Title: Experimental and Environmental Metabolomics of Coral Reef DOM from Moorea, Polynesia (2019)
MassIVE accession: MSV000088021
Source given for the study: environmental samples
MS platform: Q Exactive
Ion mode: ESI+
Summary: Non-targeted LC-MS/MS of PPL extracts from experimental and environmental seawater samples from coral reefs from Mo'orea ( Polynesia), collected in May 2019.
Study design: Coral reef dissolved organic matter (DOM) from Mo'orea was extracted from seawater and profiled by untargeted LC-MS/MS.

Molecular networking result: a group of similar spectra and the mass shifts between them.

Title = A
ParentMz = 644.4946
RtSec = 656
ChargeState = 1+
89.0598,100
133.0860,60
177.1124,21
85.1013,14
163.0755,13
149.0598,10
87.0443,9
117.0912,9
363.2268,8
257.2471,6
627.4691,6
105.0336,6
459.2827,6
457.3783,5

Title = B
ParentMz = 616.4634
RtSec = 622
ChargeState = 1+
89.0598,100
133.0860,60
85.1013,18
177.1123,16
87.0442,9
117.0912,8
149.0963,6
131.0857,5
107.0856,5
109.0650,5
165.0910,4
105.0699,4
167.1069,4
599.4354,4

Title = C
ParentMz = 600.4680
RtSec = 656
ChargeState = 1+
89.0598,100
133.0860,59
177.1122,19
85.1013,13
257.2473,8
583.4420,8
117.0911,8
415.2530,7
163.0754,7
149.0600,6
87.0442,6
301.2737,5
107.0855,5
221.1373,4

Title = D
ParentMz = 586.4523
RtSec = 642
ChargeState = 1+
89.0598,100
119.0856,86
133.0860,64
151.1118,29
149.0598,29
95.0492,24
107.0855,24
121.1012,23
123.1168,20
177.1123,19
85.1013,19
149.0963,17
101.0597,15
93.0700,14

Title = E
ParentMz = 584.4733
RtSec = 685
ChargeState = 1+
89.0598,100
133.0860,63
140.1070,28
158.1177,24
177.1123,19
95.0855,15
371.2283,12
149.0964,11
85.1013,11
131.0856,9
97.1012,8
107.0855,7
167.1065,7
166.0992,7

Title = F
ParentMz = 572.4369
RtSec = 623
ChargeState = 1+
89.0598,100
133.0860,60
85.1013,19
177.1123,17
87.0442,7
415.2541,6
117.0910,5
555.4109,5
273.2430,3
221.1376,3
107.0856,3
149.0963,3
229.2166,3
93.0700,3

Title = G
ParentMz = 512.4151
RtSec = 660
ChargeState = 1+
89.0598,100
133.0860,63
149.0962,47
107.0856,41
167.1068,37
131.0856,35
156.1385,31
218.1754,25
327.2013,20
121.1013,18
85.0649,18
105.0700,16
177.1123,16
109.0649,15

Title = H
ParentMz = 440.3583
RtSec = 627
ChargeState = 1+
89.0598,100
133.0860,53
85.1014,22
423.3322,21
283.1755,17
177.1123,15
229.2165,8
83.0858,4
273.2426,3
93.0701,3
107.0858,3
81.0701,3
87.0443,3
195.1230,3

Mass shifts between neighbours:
A = C +C2H4O (44.0266)
C = F +C2H4 (28.0311)
B = C +O (15.9954)
C = E +O (15.9946)
C = G +C4H8O2 (88.0529)
C = D +CH2 (14.0156)
F = H +C6H12O3 (132.0786)

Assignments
C: C30H62O10, [M+NH4]+: Polidocanol or an isomer (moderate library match). CCCCCCCCCCCCOCCOCCOCCOCCOCCOCCOCCOCCOCCO Chain, branch and double-bond positions are not determined.
A: Ion C32H70NO11+, likely [M+NH4]+ of C32H66O11; structure open.
F: Peaks explained: 177.1123 C8H17O4+, 133.0860 C6H13O3+, 89.0598 C4H9O2+, 85.1013 C6H13+. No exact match. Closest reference: Polidocanol, CCCCCCCCCCCCOCCOCCOCCOCCOCCOCCOCCOCCOCCO ([M+NH4]+ 600.4681), shifted by -28.0313 (-C2H4). So [M+NH4]+ of C28H58O10. The formula is firmer than the structure.
B: C +O, so C30H62O11 as [M+NH4]+; structure inferred from the neighbour only. Probably an extra oxygen (hydroxylated or oxidized form); the site is not known.
E: Composition C30H66NO9+; not identified further.
G: C -C4H8O2, so C26H58NO8+; structure inferred from the neighbour only.
D: Propagated from C (-CH2): C29H60O10 as [M+NH4]+. Most simply one CH2 fewer (demethylated form or lower homolog), position undetermined.
H: Ion C22H50NO7+, likely [M+NH4]+ of C22H46O7; structure open.
